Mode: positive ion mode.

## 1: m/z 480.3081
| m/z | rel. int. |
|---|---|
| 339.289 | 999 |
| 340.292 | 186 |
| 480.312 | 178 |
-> Fragments are those of a lysophosphatidylethanolamine. Mass fits LPE 18:1, C23H46NO7P, as [M+H]+. RT 7.5 min.

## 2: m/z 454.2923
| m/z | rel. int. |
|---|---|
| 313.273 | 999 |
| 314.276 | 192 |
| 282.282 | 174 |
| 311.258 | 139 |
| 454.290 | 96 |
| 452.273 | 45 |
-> Fragments are those of a lysophosphatidylethanolamine. Mass fits LPE 16:0, C21H44NO7P, as [M+H]+. The spectrum gives chain length, not branching or attachment site. RT 7.3 min.

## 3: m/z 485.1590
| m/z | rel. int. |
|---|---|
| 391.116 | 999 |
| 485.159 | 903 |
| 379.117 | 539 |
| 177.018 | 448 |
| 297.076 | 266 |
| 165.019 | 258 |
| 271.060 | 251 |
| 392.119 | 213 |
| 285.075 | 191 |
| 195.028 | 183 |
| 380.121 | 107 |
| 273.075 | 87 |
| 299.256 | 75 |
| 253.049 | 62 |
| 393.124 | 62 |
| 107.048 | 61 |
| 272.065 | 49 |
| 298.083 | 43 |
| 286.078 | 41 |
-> Likely formula C29H24O7 ([M+H]+, ion C29H25O7+). Likely class: Diarylheptanoids. RT 6.8 min.

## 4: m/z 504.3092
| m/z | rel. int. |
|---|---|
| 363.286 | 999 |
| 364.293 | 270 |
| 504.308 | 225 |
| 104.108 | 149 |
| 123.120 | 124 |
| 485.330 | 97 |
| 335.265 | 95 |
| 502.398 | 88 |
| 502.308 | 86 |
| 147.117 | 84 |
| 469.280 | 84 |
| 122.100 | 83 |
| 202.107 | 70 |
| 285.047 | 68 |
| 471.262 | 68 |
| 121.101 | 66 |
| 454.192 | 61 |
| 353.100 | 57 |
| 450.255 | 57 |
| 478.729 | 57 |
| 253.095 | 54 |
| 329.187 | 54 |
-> Fragments are those of a lysophosphatidylethanolamine. Mass fits LPE 20:3, C25H46NO7P, as [M+H]+. RT 7.4 min.

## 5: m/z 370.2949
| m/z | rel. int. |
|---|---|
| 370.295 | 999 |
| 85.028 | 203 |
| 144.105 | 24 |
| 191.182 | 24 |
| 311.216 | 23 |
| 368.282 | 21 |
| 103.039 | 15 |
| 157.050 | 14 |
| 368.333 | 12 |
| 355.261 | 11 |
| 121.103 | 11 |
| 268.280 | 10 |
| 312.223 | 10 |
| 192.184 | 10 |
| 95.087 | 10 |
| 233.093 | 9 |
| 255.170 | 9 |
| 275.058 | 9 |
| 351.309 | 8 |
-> The ion is C21H40NO4+. RT 6.5 min.

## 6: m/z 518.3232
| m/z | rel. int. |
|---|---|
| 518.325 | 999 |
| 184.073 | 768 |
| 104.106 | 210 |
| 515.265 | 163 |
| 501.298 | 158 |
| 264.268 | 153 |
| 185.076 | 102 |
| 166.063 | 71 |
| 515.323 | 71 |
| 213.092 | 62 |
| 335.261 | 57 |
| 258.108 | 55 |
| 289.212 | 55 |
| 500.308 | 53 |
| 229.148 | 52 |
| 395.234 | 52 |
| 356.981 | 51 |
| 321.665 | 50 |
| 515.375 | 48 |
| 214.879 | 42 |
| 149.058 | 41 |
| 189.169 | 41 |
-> Level 3: LPC 18:3 | C26H48NO7P | [M+H]+. RT 6.8 min.

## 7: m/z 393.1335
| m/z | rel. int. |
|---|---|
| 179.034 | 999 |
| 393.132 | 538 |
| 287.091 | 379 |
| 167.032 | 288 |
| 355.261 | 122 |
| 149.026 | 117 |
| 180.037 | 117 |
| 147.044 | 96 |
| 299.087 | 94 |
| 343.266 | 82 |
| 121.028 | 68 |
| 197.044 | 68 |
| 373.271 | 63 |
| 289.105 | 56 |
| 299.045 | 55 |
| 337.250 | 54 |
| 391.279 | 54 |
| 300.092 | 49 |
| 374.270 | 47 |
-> Likely formula C23H20O6 ([M+H]+, ion C23H21O6+). Likely class: Diarylheptanoids. RT 6.2 min.
Chance of each structure for C23H20O6 [M+H]+: COc1cc(O)c(Cc2ccccc2O)c(O)c1C(=O)C=Cc1ccc(O)cc1, p=38%; COc1cc(O)c(Cc2cccc(O)c2O)c(O)c1C(=O)C=Cc1ccccc1, p=18%; COc1cc(O)c(Cc2c(O)cccc2O)c(O)c1C(=O)C=Cc1ccccc1, p=4%; Methylphelligrin B, COc1cc(O)c2c(c1Cc1ccccc1O)OC(c1ccc(O)cc1)CC2=O, p=3%; something else, p=37%

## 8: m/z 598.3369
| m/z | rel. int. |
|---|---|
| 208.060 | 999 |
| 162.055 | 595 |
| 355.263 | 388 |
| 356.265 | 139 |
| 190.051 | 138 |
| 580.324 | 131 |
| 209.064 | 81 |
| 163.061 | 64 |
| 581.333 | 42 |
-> Unknown. RT 6.5 min.

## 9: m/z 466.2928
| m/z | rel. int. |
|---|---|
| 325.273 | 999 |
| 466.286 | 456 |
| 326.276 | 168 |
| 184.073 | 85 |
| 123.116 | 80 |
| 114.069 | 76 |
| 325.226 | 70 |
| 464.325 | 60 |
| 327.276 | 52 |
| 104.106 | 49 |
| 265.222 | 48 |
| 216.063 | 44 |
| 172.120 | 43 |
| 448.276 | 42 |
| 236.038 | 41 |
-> The ion is C22H45NO7P+. Likely class: Glycerophospholipids. RT 7.3 min.

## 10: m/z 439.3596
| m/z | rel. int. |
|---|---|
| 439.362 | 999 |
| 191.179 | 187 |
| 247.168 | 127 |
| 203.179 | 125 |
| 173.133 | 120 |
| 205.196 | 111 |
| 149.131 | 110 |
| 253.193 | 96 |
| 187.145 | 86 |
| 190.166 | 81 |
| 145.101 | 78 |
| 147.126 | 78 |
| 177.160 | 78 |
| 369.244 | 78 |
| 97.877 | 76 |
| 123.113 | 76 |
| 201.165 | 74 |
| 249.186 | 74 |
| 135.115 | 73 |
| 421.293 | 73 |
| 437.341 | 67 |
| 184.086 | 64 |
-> Unknown. RT 7.4 min.

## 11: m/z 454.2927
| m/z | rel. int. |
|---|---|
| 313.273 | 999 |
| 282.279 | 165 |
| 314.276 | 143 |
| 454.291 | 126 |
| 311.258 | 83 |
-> LPE 16:0, C21H44NO7P, [M+H]+; lysophosphatidylethanolamine by its class-specific fragments. RT 7.3 min.

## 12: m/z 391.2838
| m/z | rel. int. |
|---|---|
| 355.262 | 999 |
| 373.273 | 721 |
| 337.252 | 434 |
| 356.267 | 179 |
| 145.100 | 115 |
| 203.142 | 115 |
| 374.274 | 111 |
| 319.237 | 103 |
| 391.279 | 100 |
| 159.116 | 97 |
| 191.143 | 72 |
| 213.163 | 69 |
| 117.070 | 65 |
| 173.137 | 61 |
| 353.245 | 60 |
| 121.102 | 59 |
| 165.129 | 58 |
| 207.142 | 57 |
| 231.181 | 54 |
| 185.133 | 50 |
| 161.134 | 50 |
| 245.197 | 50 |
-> C24H38O4, [M+H]+: 3a,7k-chenodeoxy-cholic-acid or an isomer (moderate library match). C(CC(=O)O)C(C)C1CCC2C3C(=O)CC4CC(O)CCC4(C)C3CCC12C. (Lipids and lipid-like molecules / Steroids and steroid derivatives). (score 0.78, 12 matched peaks). RT 6.1 min.

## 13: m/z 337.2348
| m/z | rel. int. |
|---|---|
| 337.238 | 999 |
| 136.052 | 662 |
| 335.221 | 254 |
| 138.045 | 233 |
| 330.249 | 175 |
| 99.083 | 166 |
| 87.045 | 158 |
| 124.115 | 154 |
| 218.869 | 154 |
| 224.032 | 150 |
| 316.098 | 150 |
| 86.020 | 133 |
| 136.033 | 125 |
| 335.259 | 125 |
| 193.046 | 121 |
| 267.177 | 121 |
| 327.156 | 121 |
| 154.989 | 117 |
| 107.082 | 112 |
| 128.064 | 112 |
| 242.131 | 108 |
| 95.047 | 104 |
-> Unknown. RT 6.1 min.

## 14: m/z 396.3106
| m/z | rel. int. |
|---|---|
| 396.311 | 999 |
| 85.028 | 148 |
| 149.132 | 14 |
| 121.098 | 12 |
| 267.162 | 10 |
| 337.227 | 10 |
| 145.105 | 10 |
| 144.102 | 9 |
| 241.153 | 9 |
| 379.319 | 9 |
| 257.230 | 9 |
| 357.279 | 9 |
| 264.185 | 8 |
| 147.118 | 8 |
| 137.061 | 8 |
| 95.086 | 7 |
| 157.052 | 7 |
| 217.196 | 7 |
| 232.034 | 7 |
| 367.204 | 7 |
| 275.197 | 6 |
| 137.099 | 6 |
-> The ion is C23H42NO4+. Likely class: Fatty Acyls. RT 6.8 min.

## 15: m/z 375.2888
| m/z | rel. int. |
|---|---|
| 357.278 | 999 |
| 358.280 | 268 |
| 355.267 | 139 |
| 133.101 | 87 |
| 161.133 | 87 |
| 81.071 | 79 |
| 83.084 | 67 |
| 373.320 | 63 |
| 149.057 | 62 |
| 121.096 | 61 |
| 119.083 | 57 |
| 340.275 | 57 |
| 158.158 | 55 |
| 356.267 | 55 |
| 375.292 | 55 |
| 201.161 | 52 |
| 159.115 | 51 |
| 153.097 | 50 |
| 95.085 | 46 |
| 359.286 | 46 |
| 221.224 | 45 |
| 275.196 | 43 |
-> The ion is C24H39O3+. RT 6.6 min.

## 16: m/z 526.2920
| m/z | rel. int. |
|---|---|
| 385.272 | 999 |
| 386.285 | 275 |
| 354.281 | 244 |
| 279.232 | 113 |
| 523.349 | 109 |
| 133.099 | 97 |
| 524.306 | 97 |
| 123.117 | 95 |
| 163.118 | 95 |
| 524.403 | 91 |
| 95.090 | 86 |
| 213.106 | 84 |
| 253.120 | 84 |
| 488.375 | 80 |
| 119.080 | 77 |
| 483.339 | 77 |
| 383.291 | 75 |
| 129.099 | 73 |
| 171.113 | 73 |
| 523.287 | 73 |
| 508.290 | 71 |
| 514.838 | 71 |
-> Lipid: LPE 22:6 (C27H44NO7P, [M+H]+). RT 7.1 min.

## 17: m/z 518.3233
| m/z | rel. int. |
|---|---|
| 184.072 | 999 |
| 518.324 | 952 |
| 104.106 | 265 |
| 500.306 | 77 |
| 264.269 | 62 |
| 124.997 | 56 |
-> Fragments are those of a lysophosphatidylcholine. Mass fits LPC 18:3, C26H48NO7P, as [M+H]+. RT 6.8 min.

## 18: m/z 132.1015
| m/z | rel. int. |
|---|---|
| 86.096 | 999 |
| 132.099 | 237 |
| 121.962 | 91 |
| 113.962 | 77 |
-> Likely formula C6H13NO2 ([M+H]+, ion C6H14NO2+). Likely class: Carboxylic acids and derivatives. RT 7.2 min.
Chance of each structure for C6H13NO2 [M+H]+: Leucine, CC(C)CC(N)C(=O)O, p=28%; Isoleucine, CCC(C)C(N)C(=O)O, p=7%; something else, p=65%

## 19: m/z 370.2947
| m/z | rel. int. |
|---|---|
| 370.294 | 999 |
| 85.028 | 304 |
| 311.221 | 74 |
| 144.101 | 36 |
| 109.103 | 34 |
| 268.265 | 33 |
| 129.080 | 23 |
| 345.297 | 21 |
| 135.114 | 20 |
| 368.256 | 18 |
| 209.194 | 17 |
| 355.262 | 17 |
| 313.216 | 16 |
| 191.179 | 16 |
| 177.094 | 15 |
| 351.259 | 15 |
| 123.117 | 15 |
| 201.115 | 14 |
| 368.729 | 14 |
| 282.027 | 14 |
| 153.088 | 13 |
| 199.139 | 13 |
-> Lipid: CAR 14:1 (C21H39NO4, [M+H]+). RT 6.5 min.

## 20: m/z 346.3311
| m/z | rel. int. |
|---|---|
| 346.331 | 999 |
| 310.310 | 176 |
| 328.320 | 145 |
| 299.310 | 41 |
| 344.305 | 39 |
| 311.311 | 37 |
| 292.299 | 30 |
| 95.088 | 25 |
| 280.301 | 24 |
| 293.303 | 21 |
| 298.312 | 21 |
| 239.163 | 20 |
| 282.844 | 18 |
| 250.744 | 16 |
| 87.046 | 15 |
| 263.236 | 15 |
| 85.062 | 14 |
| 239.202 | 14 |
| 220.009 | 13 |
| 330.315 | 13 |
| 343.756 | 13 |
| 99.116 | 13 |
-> The ion is C20H44NO3+. RT 7.5 min.

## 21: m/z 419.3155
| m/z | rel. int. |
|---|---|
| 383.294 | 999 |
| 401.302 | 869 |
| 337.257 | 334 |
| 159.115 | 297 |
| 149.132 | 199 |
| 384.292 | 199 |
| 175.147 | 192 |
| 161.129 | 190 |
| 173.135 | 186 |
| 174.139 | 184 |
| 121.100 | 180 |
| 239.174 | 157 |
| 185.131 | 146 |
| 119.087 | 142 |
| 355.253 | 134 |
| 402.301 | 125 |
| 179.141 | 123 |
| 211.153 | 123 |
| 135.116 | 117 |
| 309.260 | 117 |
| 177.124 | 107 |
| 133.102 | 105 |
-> The ion is C26H43O4+. Another ion of the same compound would help confirm this. RT 6.5 min.

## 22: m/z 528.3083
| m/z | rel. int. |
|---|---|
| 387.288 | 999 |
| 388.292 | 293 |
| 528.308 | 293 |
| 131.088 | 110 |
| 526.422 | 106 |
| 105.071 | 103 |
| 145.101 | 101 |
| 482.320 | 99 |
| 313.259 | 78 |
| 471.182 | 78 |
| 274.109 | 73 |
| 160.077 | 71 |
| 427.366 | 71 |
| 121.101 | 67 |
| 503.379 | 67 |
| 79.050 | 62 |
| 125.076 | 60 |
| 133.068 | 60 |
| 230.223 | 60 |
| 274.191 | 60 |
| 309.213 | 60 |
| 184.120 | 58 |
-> Fragments are those of a lysophosphatidylethanolamine. Mass fits LPE 22:5, C27H46NO7P, as [M+H]+. RT 7.3 min.

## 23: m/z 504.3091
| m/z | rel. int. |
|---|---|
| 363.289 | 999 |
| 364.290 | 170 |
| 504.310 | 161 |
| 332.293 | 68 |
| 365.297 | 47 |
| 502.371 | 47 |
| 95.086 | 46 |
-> LPE 20:3, C25H46NO7P, [M+H]+; lysophosphatidylethanolamine by its class-specific fragments. RT 7.4 min.

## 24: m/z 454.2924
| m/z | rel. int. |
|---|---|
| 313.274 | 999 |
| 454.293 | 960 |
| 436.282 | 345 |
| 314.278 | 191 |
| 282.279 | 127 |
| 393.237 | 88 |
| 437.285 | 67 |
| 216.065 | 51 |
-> Level 3: LPE 16:0 | C21H44NO7P | [M+H]+. RT 7.4 min.

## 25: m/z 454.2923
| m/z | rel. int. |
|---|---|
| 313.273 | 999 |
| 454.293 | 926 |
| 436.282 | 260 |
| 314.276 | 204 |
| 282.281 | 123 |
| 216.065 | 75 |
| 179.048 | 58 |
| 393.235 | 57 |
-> Lipid: LPE 16:0 (C21H44NO7P, [M+H]+). RT 7.4 min.

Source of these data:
Sample origin: Mus musculus
MS platform: maXis
Preparation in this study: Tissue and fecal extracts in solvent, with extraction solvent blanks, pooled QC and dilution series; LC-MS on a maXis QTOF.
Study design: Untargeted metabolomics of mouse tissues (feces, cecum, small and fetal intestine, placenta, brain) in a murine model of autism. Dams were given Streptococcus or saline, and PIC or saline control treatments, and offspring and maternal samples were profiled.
Study: CalTech murine model autism study
